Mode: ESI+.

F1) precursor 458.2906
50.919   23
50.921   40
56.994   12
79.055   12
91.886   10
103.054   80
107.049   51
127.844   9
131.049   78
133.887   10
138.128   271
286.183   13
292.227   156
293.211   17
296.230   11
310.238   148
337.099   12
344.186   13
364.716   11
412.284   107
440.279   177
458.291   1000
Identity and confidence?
Composition C27H40NO5+; not identified further. Eluted at 573 s.
Assigned peaks: 458.291 C27H40NO5+ (precursor); 440.279 C27H38NO4+ loss of H2O; 412.284 C26H38NO3+ loss of CH2O2; 344.186 C20H26NO4+; 310.238 C18H32NO3+; 293.211 C18H29O3+; 292.227 C18H30NO2+; 138.128 C9H16N+; 131.049 C9H7O+; 107.049 C7H7O+; 103.054 C8H7+; 79.055 C6H7+

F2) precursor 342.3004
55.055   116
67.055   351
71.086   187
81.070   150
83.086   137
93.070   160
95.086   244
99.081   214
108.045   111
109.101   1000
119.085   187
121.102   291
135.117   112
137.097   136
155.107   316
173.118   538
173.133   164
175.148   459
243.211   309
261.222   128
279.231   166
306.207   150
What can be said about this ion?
Ion formula probably C20H40NO3+. Eluted at 574 s.
Assigned peaks: 261.222 C18H29O+ loss of C2H11NO2; 243.211 C18H27+ loss of C2H13NO3; 175.148 C13H19+; 173.133 C13H17+; 173.118 C9H17O3+; 155.107 C9H15O2+; 137.097 C9H13O+; 135.117 C10H15+; 119.085 C9H11+; 109.101 C8H13+; 99.081 C6H11O+; 95.086 C7H11+; 93.070 C7H9+; 83.086 C6H11+; 81.070 C6H9+; 71.086 C5H11+; 67.055 C5H7+; 55.055 C4H7+

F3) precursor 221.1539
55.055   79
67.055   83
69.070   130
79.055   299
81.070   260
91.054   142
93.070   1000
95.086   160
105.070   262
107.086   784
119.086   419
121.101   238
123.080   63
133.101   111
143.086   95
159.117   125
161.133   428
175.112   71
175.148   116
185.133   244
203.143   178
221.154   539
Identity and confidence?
Level 3: related to the [M+H-H2O]+ ion of 7-methylidene-10-oxo-4-propan-2-ylundec-5-enoic acid, C=C(C=CC(CCC(=O)O)C(C)C)CCC(C)=O, with -CH2 (-14.0157 Da). (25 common, 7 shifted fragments) That gives C14H21O2+. The scaffold is a hypothesis. Eluted at 566 s.
Assigned peaks: 221.154 C14H21O2+ (precursor); 203.143 C14H19O+ loss of H2O; 185.133 C14H17+ loss of 2 H2O; 175.148 C13H19+ loss of CH2O2; 175.112 C12H15O+ loss of C2H6O; 161.133 C12H17+ loss of C2H4O2; 159.117 C12H15+ loss of C2H6O2; 143.086 C11H11+ loss of C3H10O2; 123.080 C8H11O+ loss of C6H10O; 119.086 C9H11+; 107.086 C8H11+; 105.070 C8H9+; 95.086 C7H11+; 93.070 C7H9+; 91.054 C7H7+; 81.070 C6H9+; 79.055 C6H7+; 69.070 C5H9+; 67.055 C5H7+; 55.055 C4H7+

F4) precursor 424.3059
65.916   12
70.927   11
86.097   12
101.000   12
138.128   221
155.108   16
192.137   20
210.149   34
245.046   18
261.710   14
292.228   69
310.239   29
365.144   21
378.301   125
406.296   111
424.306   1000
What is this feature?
Composition C24H42NO5+; not identified further. Eluted at 537 s.
Assigned peaks: 424.306 C24H42NO5+ (precursor); 406.296 C24H40NO4+ loss of H2O; 378.301 C23H40NO3+ loss of CH2O2; 310.239 C18H32NO3+; 292.228 C18H30NO2+; 210.149 C12H20NO2+; 155.108 C9H15O2+; 138.128 C9H16N+; 86.097 C5H12N+

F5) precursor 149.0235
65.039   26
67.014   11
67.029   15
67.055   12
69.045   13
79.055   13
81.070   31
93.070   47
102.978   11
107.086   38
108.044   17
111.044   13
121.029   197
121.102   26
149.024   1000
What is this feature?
Composition C8H5O3+; not identified further. Eluted at 579 s.
Assigned peaks: 149.024 C8H5O3+ (precursor); 121.029 C7H5O2+ loss of CO; 65.039 C5H5+ loss of C3O3

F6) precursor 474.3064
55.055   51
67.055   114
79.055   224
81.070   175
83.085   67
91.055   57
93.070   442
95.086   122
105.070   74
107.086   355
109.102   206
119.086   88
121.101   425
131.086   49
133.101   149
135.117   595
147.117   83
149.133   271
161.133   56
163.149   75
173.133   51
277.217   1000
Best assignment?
Ion C24H44NO8+, likely [M+NH4]+ of C24H40O8; structure open. Eluted at 550 s.
Assigned peaks: 277.217 C18H29O2+; 173.133 C13H17+; 163.149 C12H19+; 161.133 C12H17+; 149.133 C11H17+; 147.117 C11H15+; 135.117 C10H15+; 131.086 C10H11+; 119.086 C9H11+; 109.102 C8H13+; 107.086 C8H11+; 105.070 C8H9+; 95.086 C7H11+; 93.070 C7H9+; 91.055 C7H7+; 83.085 C6H11+; 81.070 C6H9+; 79.055 C6H7+; 67.055 C5H7+; 55.055 C4H7+

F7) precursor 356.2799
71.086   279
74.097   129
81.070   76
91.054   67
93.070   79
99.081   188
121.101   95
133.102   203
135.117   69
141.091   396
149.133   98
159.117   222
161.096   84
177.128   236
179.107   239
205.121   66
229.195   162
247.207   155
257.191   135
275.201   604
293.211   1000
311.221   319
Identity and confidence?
Composition C20H38NO4+; not identified further. Eluted at 539 s.
Assigned peaks: 311.221 C18H31O4+ loss of C2H7N; 293.211 C18H29O3+ loss of C2H9NO; 275.201 C18H27O2+ loss of C2H11NO2; 257.191 C18H25O+ loss of C2H13NO3; 247.207 C17H27O+; 229.195 C17H25+; 179.107 C11H15O2+; 177.128 C12H17O+; 161.096 C11H13O+; 159.117 C12H15+; 149.133 C11H17+; 141.091 C8H13O2+; 135.117 C10H15+; 99.081 C6H11O+; 93.070 C7H9+; 91.054 C7H7+; 81.070 C6H9+; 71.086 C5H11+

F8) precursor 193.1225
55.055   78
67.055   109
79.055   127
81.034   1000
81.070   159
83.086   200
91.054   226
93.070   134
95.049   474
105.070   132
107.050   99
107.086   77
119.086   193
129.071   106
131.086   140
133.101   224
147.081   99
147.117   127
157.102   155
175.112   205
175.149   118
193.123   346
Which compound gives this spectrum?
Composition C12H17O2+; not identified further. Eluted at 530 s.
Assigned peaks: 193.123 C12H17O2+ (precursor); 175.112 C12H15O+ loss of H2O; 157.102 C12H13+ loss of 2 H2O; 147.117 C11H15+ loss of CH2O2; 147.081 C10H11O+ loss of C2H6O; 131.086 C10H11+ loss of C2H6O2; 129.071 C10H9+ loss of C2H8O2; 119.086 C9H11+ loss of C3H6O2; 107.086 C8H11+ loss of C4H6O2; 107.050 C7H7O+ loss of C5H10O; 105.070 C8H9+ loss of C4H8O2; 95.049 C6H7O+ loss of C6H10O; 93.070 C7H9+; 91.054 C7H7+; 83.086 C6H11+; 81.070 C6H9+; 81.034 C5H5O+; 79.055 C6H7+; 67.055 C5H7+; 55.055 C4H7+

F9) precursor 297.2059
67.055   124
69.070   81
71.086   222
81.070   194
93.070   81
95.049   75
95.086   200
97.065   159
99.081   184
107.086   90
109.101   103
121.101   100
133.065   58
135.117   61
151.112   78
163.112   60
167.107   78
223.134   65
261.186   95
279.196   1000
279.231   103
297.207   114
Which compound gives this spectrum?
Composition C17H29O4+; not identified further. Eluted at 575 s.
Assigned peaks: 297.207 C17H29O4+ (precursor); 279.196 C17H27O3+ loss of H2O; 223.134 C13H19O3+ loss of C4H10O; 167.107 C10H15O2+; 163.112 C11H15O+; 151.112 C10H15O+; 135.117 C10H15+; 133.065 C9H9O+; 109.101 C8H13+; 107.086 C8H11+; 99.081 C6H11O+; 97.065 C6H9O+; 95.086 C7H11+; 95.049 C6H7O+; 93.070 C7H9+; 81.070 C6H9+; 71.086 C5H11+; 69.070 C5H9+; 67.055 C5H7+

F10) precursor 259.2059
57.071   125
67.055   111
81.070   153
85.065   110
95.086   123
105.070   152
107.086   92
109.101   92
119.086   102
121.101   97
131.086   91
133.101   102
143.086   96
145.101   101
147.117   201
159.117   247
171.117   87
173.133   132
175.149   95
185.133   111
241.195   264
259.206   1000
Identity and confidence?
Composition C18H27O+; not identified further. Eluted at 556 s.
Assigned peaks: 259.206 C18H27O+ (precursor); 241.195 C18H25+ loss of H2O; 185.133 C14H17+ loss of C4H10O; 175.149 C13H19+ loss of C5H8O; 173.133 C13H17+ loss of C5H10O; 171.117 C13H15+ loss of C5H12O; 159.117 C12H15+; 147.117 C11H15+; 145.101 C11H13+; 143.086 C11H11+; 131.086 C10H11+; 119.086 C9H11+; 109.101 C8H13+; 107.086 C8H11+; 105.070 C8H9+; 95.086 C7H11+; 85.065 C5H9O+; 81.070 C6H9+; 67.055 C5H7+; 57.071 C4H9+

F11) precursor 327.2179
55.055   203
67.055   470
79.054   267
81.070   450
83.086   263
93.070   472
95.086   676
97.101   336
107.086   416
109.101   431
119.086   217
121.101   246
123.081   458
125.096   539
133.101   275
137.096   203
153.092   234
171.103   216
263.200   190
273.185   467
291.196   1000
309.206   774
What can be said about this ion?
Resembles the [M+H-2H2O]+ spectrum of FA 18:2;O3 (m/z 293.2111); the precursor differs by +H2O2. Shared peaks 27, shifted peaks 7. Ion formula C18H31O5+. Likely change: two hydroxyls across a double bond. The formula is firmer than the structure. Eluted at 545 s.
Assigned peaks: 309.206 C18H29O4+ loss of H2O; 291.196 C18H27O3+ loss of 2 H2O; 273.185 C18H25O2+ loss of 3 H2O; 263.200 C17H27O2+ loss of CH2O2 + H2O; 171.103 C9H15O3+; 153.092 C9H13O2+; 137.096 C9H13O+; 125.096 C8H13O+; 123.081 C8H11O+; 119.086 C9H11+; 109.101 C8H13+; 107.086 C8H11+; 97.101 C7H13+; 95.086 C7H11+; 93.070 C7H9+; 83.086 C6H11+; 81.070 C6H9+; 79.054 C6H7+; 67.055 C5H7+; 55.055 C4H7+

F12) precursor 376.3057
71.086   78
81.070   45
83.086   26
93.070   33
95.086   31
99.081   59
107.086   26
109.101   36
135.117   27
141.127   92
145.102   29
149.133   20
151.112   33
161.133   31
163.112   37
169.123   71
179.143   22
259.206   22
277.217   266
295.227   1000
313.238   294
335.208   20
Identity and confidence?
Ion C20H42NO5+, likely [M+NH4]+ of C20H38O5; structure open. Likely class: Fatty Acyls. Eluted at 543 s.
Assigned peaks: 313.238 C18H33O4+ loss of C2H9NO; 295.227 C18H31O3+ loss of C2H11NO2; 277.217 C18H29O2+ loss of C2H13NO3; 169.123 C10H17O2+; 141.127 C9H17O+; 99.081 C6H11O+; 81.070 C6H9+; 71.086 C5H11+

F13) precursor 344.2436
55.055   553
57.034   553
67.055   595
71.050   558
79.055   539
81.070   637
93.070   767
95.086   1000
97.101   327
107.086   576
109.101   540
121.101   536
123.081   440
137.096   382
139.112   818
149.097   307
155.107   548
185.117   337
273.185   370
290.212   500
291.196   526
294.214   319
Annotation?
Ion formula probably C18H34NO5+. This ion alone may not settle the call. Eluted at 547 s.
Assigned peaks: 291.196 C18H27O3+ loss of 2 H2O + NH3; 290.212 C18H28NO2+ loss of 3 H2O; 273.185 C18H25O2+ loss of H9NO3; 185.117 C10H17O3+; 155.107 C9H15O2+; 149.097 C10H13O+; 139.112 C9H15O+; 137.096 C9H13O+; 123.081 C8H11O+; 109.101 C8H13+; 107.086 C8H11+; 97.101 C7H13+; 95.086 C7H11+; 93.070 C7H9+; 81.070 C6H9+; 79.055 C6H7+; 71.050 C4H7O+; 67.055 C5H7+; 57.034 C3H5O+; 55.055 C4H7+

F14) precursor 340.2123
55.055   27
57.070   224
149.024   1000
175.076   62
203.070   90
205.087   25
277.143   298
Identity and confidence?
Ion C18H30NO5+, likely [M+NH4]+ of C18H26O5; structure open. Likely class: Benzene and substituted derivatives. Eluted at 578 s.
Assigned peaks: 277.143 C16H21O4+ loss of C2H9NO; 175.076 C11H11O2+; 149.024 C8H5O3+; 57.070 C4H9+

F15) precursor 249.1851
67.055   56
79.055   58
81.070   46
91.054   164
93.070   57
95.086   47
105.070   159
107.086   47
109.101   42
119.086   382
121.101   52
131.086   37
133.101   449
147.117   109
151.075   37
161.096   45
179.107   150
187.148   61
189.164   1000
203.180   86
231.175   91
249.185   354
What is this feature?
Composition C16H25O2+; not identified further. Eluted at 558 s.
Assigned peaks: 249.185 C16H25O2+ (precursor); 231.175 C16H23O+ loss of H2O; 203.180 C15H23+ loss of CH2O2; 189.164 C14H21+ loss of C2H4O2; 187.148 C14H19+ loss of C2H6O2; 179.107 C11H15O2+ loss of C5H10; 161.096 C11H13O+ loss of C5H12O; 147.117 C11H15+; 119.086 C9H11+; 109.101 C8H13+; 107.086 C8H11+; 105.070 C8H9+; 95.086 C7H11+; 93.070 C7H9+; 91.054 C7H7+; 81.070 C6H9+; 79.055 C6H7+; 67.055 C5H7+

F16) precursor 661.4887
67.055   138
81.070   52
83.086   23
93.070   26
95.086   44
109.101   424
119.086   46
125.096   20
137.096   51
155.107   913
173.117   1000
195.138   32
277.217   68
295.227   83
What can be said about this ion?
Composition C36H69O10+; not identified further. Eluted at 531 s.
Assigned peaks: 295.227 C18H31O3+; 277.217 C18H29O2+; 173.117 C9H17O3+; 155.107 C9H15O2+; 137.096 C9H13O+; 119.086 C9H11+; 109.101 C8H13+; 95.086 C7H11+; 81.070 C6H9+; 67.055 C5H7+

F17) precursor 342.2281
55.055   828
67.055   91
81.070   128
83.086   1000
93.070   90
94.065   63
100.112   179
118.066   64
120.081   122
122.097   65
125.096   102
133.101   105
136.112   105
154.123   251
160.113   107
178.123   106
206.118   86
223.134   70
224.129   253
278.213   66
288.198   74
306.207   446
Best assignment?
Ion C18H32NO5+, likely [M+H]+ of C18H31NO5; structure open. Eluted at 565 s.
Assigned peaks: 306.207 C18H28NO3+ loss of 2 H2O; 278.213 C17H28NO2+ loss of CH2O2 + H2O; 224.129 C12H18NO3+; 178.123 C11H16NO+; 160.113 C11H14N+; 154.123 C9H16NO+; 136.112 C9H14N+; 125.096 C8H13O+; 122.097 C8H12N+; 120.081 C8H10N+; 118.066 C8H8N+; 100.112 C6H14N+; 94.065 C6H8N+; 93.070 C7H9+; 83.086 C6H11+; 81.070 C6H9+; 67.055 C5H7+; 55.055 C4H7+

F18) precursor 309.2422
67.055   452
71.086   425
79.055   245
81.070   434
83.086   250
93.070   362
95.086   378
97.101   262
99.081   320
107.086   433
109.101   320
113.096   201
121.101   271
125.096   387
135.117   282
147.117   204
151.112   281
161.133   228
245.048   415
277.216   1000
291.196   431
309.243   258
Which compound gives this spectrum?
Composition C19H33O3+; not identified further. Likely class: Fatty Acyls. Eluted at 570 s.
Assigned peaks: 309.243 C19H33O3+ (precursor); 277.216 C18H29O2+ loss of CH4O; 161.133 C12H17+; 151.112 C10H15O+; 147.117 C11H15+; 135.117 C10H15+; 125.096 C8H13O+; 113.096 C7H13O+; 109.101 C8H13+; 107.086 C8H11+; 99.081 C6H11O+; 97.101 C7H13+; 95.086 C7H11+; 93.070 C7H9+; 83.086 C6H11+; 81.070 C6H9+; 79.055 C6H7+; 71.086 C5H11+; 67.055 C5H7+

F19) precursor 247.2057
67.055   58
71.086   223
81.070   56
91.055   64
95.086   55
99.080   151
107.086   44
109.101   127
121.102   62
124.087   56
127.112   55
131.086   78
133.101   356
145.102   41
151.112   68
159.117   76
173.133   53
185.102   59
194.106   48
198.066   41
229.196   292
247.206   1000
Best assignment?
Composition C17H27O+; not identified further. Eluted at 542 s.
Assigned peaks: 247.206 C17H27O+ (precursor); 229.196 C17H25+ loss of H2O; 173.133 C13H17+ loss of C4H10O; 159.117 C12H15+ loss of C5H12O; 151.112 C10H15O+ loss of C7H12; 145.102 C11H13+; 131.086 C10H11+; 127.112 C8H15O+; 109.101 C8H13+; 107.086 C8H11+; 99.080 C6H11O+; 95.086 C7H11+; 91.055 C7H7+; 81.070 C6H9+; 71.086 C5H11+; 67.055 C5H7+

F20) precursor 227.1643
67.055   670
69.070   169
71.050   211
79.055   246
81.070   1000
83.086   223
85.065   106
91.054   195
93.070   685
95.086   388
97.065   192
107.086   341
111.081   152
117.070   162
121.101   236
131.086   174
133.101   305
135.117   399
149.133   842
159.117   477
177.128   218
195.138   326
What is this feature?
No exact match. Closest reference: Dodecanedioic acid, O=C(O)CCCCCCCCCCC(=O)O ([M+H-H2O]+ 213.1485), shifted by +14.0157 (+CH2). 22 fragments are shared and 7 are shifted. Ion formula C13H23O3+. Treat the relationship as a lead only. Eluted at 571 s.
Assigned peaks: 159.117 C12H15+ loss of CH8O3; 149.133 C11H17+ loss of C2H6O3; 135.117 C10H15+ loss of C3H8O3; 131.086 C10H11+ loss of C3H12O3; 117.070 C9H9+; 111.081 C7H11O+; 107.086 C8H11+; 97.065 C6H9O+; 95.086 C7H11+; 93.070 C7H9+; 91.054 C7H7+; 85.065 C5H9O+; 83.086 C6H11+; 81.070 C6H9+; 79.055 C6H7+; 71.050 C4H7O+; 69.070 C5H9+; 67.055 C5H7+

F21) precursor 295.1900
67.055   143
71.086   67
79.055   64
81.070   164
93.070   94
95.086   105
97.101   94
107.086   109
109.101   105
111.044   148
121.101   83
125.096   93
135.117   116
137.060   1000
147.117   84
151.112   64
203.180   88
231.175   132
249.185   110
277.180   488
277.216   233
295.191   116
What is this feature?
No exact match. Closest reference: FA 18:2;O3 ([M+H-2H2O]+ 293.2111), shifted by +1.9793 (+O -CH2). 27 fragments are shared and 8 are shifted. Ion formula C17H27O4+. Treat the relationship as a lead only. Eluted at 569 s.
Assigned peaks: 295.191 C17H27O4+ (precursor); 277.180 C17H25O3+ loss of H2O; 249.185 C16H25O2+ loss of CH2O2; 231.175 C16H23O+ loss of CH2O2 + H2O; 151.112 C10H15O+; 147.117 C11H15+; 137.060 C8H9O2+; 135.117 C10H15+; 125.096 C8H13O+; 111.044 C6H7O2+; 109.101 C8H13+; 107.086 C8H11+; 97.101 C7H13+; 95.086 C7H11+; 93.070 C7H9+; 81.070 C6H9+; 79.055 C6H7+; 67.055 C5H7+

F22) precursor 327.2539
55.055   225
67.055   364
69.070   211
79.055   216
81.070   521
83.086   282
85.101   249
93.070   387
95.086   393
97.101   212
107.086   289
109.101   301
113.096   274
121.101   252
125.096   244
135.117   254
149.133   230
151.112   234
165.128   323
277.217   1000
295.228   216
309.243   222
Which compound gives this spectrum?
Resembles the [M+H-H2O]+ spectrum of FA 18:1;O methyl ester (m/z 295.2632); the precursor differs by +O2. 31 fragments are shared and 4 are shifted. Ion formula C19H35O4+. Suggests two more oxygens. The link is tentative. Eluted at 572 s.
Assigned peaks: 295.228 C18H31O3+ loss of CH4O; 277.217 C18H29O2+ loss of CH6O2; 165.128 C11H17O+; 151.112 C10H15O+; 149.133 C11H17+; 135.117 C10H15+; 125.096 C8H13O+; 109.101 C8H13+; 107.086 C8H11+; 97.101 C7H13+; 95.086 C7H11+; 93.070 C7H9+; 85.101 C6H13+; 83.086 C6H11+; 81.070 C6H9+; 79.055 C6H7+; 69.070 C5H9+; 67.055 C5H7+; 55.055 C4H7+

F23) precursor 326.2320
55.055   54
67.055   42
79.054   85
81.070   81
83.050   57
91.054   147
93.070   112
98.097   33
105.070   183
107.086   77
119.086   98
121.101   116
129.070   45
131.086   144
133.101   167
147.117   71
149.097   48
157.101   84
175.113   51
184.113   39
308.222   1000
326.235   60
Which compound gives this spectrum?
Composition C18H32NO4+; not identified further. Eluted at 538 s.
Assigned peaks: 326.235 C18H32NO4+ (precursor); 308.222 C18H30NO3+ loss of H2O; 175.113 C12H15O+; 157.101 C12H13+; 149.097 C10H13O+; 147.117 C11H15+; 131.086 C10H11+; 129.070 C10H9+; 119.086 C9H11+; 107.086 C8H11+; 105.070 C8H9+; 93.070 C7H9+; 91.054 C7H7+; 83.050 C5H7O+; 81.070 C6H9+; 79.054 C6H7+; 67.055 C5H7+; 55.055 C4H7+

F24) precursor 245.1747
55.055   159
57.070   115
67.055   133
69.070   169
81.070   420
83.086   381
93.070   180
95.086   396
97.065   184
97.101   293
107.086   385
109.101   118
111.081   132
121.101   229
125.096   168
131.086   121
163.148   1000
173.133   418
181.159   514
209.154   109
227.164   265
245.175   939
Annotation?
C13H24O4, seen as [M+H]+. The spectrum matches Brassylic acid, O=C(O)CCCCCCCCCCCC(=O)O (MSI level 2). Lipid shorthand: FA 13:1;O2. The spectrum does not place double bonds or branches. (Lipids and lipid-like molecules / Fatty Acyls). Eluted at 554 s.
Assigned peaks: 245.175 C13H25O4+ (precursor); 227.164 C13H23O3+ loss of H2O; 209.154 C13H21O2+ loss of 2 H2O; 181.159 C12H21O+ loss of CH2O2 + H2O; 173.133 C13H17+ loss of H8O4; 163.148 C12H19+ loss of CH6O4; 131.086 C10H11+; 125.096 C8H13O+; 111.081 C7H11O+; 109.101 C8H13+; 107.086 C8H11+; 97.101 C7H13+; 97.065 C6H9O+; 95.086 C7H11+; 93.070 C7H9+; 83.086 C6H11+; 81.070 C6H9+; 69.070 C5H9+; 67.055 C5H7+; 57.070 C4H9+; 55.055 C4H7+

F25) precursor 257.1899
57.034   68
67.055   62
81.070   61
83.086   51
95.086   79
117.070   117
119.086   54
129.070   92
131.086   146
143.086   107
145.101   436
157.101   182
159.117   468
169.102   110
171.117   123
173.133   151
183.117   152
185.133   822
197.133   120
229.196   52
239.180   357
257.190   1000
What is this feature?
Composition C18H25O+; not identified further. Eluted at 565 s.
Assigned peaks: 257.190 C18H25O+ (precursor); 239.180 C18H23+ loss of H2O; 229.196 C17H25+ loss of CO; 197.133 C15H17+ loss of C3H8O; 185.133 C14H17+ loss of C4H8O; 183.117 C14H15+ loss of C4H10O; 173.133 C13H17+ loss of C5H8O; 171.117 C13H15+ loss of C5H10O; 169.102 C13H13+ loss of C5H12O; 159.117 C12H15+ loss of C6H10O; 157.101 C12H13+; 145.101 C11H13+; 143.086 C11H11+; 131.086 C10H11+; 129.070 C10H9+; 119.086 C9H11+; 117.070 C9H9+; 95.086 C7H11+; 83.086 C6H11+; 81.070 C6H9+; 67.055 C5H7+; 57.034 C3H5O+

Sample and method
Mass spectrometer: Q Exactive
Method: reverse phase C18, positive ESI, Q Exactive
Extract: methanol-water 4:1
Material: Tomato
Title: Burger ingredients common human diet
Keywords: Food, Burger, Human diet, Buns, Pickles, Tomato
